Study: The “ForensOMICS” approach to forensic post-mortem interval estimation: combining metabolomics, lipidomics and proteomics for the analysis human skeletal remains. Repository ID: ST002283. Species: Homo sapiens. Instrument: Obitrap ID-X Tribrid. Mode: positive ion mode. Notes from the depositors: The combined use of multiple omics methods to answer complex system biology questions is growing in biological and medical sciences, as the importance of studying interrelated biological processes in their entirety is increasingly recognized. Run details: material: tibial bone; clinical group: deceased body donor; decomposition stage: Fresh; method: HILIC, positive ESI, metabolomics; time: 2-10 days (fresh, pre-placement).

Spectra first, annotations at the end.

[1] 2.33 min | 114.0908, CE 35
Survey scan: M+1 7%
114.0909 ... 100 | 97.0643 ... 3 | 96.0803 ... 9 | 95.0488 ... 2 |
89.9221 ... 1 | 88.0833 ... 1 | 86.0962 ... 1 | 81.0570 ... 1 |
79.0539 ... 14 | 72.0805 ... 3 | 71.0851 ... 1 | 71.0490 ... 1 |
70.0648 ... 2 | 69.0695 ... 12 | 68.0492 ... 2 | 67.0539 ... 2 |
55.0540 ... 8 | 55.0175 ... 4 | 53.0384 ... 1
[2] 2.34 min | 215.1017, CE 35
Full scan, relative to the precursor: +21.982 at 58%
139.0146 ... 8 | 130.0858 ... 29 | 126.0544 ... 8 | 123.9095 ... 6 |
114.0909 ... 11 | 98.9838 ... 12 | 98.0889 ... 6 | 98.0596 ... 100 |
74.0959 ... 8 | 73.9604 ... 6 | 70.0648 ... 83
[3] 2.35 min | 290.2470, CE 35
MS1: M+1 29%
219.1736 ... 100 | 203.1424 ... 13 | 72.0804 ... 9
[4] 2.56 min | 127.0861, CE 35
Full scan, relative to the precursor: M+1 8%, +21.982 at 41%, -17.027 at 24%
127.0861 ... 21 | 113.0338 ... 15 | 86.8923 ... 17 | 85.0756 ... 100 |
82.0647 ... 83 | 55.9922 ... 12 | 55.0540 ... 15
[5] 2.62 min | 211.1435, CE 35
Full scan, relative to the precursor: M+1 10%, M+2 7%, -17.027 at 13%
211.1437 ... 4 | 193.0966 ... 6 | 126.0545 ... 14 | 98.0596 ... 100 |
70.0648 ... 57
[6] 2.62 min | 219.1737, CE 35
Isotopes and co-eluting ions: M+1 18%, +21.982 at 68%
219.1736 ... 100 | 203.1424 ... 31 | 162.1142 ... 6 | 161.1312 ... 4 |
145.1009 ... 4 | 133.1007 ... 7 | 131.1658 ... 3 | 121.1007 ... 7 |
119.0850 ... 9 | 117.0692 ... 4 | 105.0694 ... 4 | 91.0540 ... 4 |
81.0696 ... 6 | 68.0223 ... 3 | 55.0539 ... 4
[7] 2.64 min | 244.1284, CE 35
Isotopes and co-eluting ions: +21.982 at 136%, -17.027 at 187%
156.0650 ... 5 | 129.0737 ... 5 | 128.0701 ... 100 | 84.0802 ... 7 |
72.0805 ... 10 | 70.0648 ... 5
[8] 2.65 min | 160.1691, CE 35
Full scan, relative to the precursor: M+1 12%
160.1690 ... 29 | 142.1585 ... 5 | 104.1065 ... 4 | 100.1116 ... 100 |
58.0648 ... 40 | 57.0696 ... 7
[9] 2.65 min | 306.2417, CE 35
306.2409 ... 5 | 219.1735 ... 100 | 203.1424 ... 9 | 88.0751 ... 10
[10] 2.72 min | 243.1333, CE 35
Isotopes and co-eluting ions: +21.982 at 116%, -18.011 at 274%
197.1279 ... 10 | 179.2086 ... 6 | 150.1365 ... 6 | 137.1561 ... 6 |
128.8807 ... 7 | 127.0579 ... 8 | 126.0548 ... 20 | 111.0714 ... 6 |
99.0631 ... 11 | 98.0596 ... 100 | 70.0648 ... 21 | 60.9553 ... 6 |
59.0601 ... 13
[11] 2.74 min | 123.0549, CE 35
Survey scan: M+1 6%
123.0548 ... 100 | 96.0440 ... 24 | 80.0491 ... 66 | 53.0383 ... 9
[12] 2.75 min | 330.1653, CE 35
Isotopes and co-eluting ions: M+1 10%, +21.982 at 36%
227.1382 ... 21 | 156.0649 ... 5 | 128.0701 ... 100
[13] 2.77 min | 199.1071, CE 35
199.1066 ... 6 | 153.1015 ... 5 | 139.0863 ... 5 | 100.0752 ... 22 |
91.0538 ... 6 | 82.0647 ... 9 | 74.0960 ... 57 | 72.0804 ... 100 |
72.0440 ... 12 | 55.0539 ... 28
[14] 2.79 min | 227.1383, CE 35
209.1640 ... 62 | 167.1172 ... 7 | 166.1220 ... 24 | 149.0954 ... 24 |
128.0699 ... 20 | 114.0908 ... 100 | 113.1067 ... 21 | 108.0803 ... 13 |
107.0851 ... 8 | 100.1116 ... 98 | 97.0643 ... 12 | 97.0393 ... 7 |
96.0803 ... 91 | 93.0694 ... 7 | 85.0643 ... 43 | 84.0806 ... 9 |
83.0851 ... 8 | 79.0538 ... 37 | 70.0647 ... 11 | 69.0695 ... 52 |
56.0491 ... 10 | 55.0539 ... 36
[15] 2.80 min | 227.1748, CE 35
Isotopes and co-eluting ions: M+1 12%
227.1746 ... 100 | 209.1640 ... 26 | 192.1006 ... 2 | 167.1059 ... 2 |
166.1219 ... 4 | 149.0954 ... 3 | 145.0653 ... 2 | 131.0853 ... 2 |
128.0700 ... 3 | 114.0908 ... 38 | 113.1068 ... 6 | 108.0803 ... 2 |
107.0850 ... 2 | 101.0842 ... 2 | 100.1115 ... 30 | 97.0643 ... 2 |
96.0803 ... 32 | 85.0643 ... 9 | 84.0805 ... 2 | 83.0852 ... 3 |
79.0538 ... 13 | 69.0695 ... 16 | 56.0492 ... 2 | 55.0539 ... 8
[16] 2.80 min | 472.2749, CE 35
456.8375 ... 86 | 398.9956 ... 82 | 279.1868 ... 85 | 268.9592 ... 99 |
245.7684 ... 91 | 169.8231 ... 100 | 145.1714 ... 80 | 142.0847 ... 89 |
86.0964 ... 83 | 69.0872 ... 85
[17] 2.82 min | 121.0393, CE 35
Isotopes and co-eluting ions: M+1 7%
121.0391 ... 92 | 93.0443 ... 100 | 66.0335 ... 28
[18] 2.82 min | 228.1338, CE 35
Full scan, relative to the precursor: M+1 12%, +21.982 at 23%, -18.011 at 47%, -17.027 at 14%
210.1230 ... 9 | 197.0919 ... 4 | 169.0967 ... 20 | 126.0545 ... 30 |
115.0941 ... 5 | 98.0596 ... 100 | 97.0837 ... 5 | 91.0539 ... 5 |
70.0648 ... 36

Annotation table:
1 (114.0908): The ion is C6H12NO+.
Peaks:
  53.0384 C4H5+
  55.0175 C3H3O+
  55.0540 C4H7+
  67.0539 C5H7+
  68.0492 C4H6N+
  69.0695 C5H9+
  70.0648 C4H8N+
  71.0490 C4H7O+
  71.0851 C5H11+
  72.0805 C4H10N+
  79.0539 C6H7+
  86.0962 C5H12N+
  96.0803 C6H10N+
  97.0643 C6H9O+
  114.0909 C6H12NO+ precursor
2 (215.1017): Likely formula C9H14N2O4 ([M+H]+, ion C9H15N2O4+). Class: Carboxylic acids and derivatives.
Peaks:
  70.0648 C4H8N+
  74.0959 C4H12N+
  98.0596 C5H8NO+
  114.0909 C6H12NO+
  126.0544 C6H8NO2+
  130.0858 C6H12NO2+
Structure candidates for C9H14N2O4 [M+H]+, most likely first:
  19% CC(NC(=O)C1CCCN1C=O)C(=O)O (in silico)
  81% none of these
3 (290.2470): The ion is C19H32NO+. Class: Benzene and substituted derivatives.
Peaks:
  72.0804 C4H10N+
  203.1424 C14H19O+
  219.1736 C15H23O+
4 (127.0861): The ion is C6H11N2O+. Possibly formed in the source.
Peaks:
  55.0540 C4H7+
  82.0647 C5H8N+
  85.0756 C4H9N2+
  127.0861 C6H11N2O+ precursor
5 (211.1435): The ion is C11H19N2O2+. Class: Carboxylic acids and derivatives.
Peaks:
  70.0648 C4H8N+
  98.0596 C5H8NO+
  126.0545 C6H8NO2+
  211.1437 C11H19N2O2+ precursor
6 (219.1737): The ion is C15H23O+. Class: Benzene and substituted derivatives. Possibly formed in the source.
Peaks:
  55.0539 C4H7+
  81.0696 C6H9+
  91.0540 C7H7+
  105.0694 C8H9+
  117.0692 C9H9+
  119.0850 C9H11+
  121.1007 C9H13+
  133.1007 C10H13+
  145.1009 C11H13+
  161.1312 C12H17+
  203.1424 C14H19O+
  219.1736 C15H23O+ precursor
7 (244.1284): Ion formula probably C10H18N3O4+.
Peaks:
  70.0648 C4H8N+
  72.0805 C4H10N+
  84.0802 C5H10N+
  128.0701 C6H10NO2+
  156.0650 C7H10NO3+
8 (160.1691): Likely formula C9H21NO ([M+H]+, ion C9H22NO+).
Peaks:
  57.0696 C4H9+
  58.0648 C3H8N+
  100.1116 C6H14N+
  104.1065 C5H14NO+
  142.1585 C9H20N+
  160.1690 C9H22NO+ precursor
Structure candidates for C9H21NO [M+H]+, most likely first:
  15% 4-[butyl(methyl)amino]butan-2-ol, CCCCN(C)CCC(C)O (in silico)
  85% none of these
9 (306.2417): The ion is C19H32NO2+. Class: Benzene and substituted derivatives.
Peaks:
  88.0751 C4H10NO+
  203.1424 C14H19O+
  219.1735 C15H23O+
  306.2409 C19H32NO2+ precursor
10 (243.1333): Likely formula C11H18N2O4 ([M+H]+, ion C11H19N2O4+). Class: Carboxylic acids and derivatives.
Peaks:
  59.0601 C2H7N2+
  70.0648 C4H8N+
  98.0596 C5H8NO+
  126.0548 C6H8NO2+
  197.1279 C10H17N2O2+
Structure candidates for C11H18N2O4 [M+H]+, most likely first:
  8% CC(C)C(NC(=O)CN1CCCC1=O)C(=O)O
  5% CC(C)C(NC(=O)C1CCCN1C=O)C(=O)O (in silico)
  87% none of these
11 (123.0549): Putatively Nicotinamide (C6H6N2O, [M+H]+): NC(=O)c1cccnc1. (Organoheterocyclic compounds > Pyridines and derivatives).
Peaks:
  53.0383 C4H5+
  80.0491 C5H6N+
  96.0440 C5H6NO+
  123.0548 C6H7N2O+ precursor
12 (330.1653): Likely formula C14H23N3O6 ([M+H]+, ion C14H24N3O6+).
Peaks:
  128.0701 C6H10NO2+
  156.0649 C7H10NO3+
  227.1382 C11H19N2O3+
13 (199.1071): The ion is C9H15N2O3+.
Peaks:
  55.0539 C4H7+
  72.0440 C3H6NO+
  72.0804 C4H10N+
  74.0960 C4H12N+
  82.0647 C5H8N+
  91.0538 C7H7+
  100.0752 C5H10NO+
  139.0863 C7H11N2O+
  153.1015 C8H13N2O+
  199.1066 C9H15N2O3+ precursor
14 (227.1383): Likely formula C11H18N2O3 ([M+H]+, ion C11H19N2O3+).
Peaks:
  55.0539 C4H7+
  56.0491 C3H6N+
  69.0695 C5H9+
  70.0647 C4H8N+
  79.0538 C6H7+
  83.0851 C6H11+
  84.0806 C5H10N+
  85.0643 C5H9O+
  93.0694 C7H9+
  96.0803 C6H10N+
  97.0393 C4H5N2O+
  97.0643 C6H9O+
  100.1116 C6H14N+
  107.0851 C8H11+
  108.0803 C7H10N+
  113.1067 C6H13N2+
  114.0908 C6H12NO+
  128.0699 C6H10NO2+
  149.0954 C10H13O+
  166.1220 C10H16NO+
  167.1172 C9H15N2O+
15 (227.1748): The ion is C12H23N2O2+.
Peaks:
  55.0539 C4H7+
  56.0492 C3H6N+
  69.0695 C5H9+
  79.0538 C6H7+
  83.0852 C6H11+
  84.0805 C5H10N+
  85.0643 C5H9O+
  96.0803 C6H10N+
  97.0643 C6H9O+
  100.1115 C6H14N+
  107.0850 C8H11+
  108.0803 C7H10N+
  113.1068 C6H13N2+
  114.0908 C6H12NO+
  128.0700 C6H10NO2+
  131.0853 C10H11+
  149.0954 C10H13O+
  166.1219 C10H16NO+
  167.1059 C10H15O2+
  209.1640 C12H21N2O+
  227.1746 C12H23N2O2+ precursor
16 (472.2749): Unassigned.
17 (121.0393): The ion is C6H5N2O+.
Peaks:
  66.0335 C4H4N+
  93.0443 C5H5N2+
  121.0391 C6H5N2O+ precursor
Structure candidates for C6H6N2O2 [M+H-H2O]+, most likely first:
  30% Urocanic acid, O=C(O)C=Cc1cnc[nH]1
  70% none of these
18 (228.1338): Likely formula C10H17N3O3 ([M+H]+, ion C10H18N3O3+). Class: Carboxylic acids and derivatives.
Peaks:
  70.0648 C4H8N+
  91.0539 C7H7+
  98.0596 C5H8NO+
  126.0545 C6H8NO2+
  169.0967 C8H13N2O2+
  197.0919 C9H13N2O3+
  210.1230 C10H16N3O2+
Structure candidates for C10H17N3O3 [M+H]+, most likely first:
  20% CNC(=O)C(C)NC(=O)C1CCCN1C=O (in silico)
  80% none of these
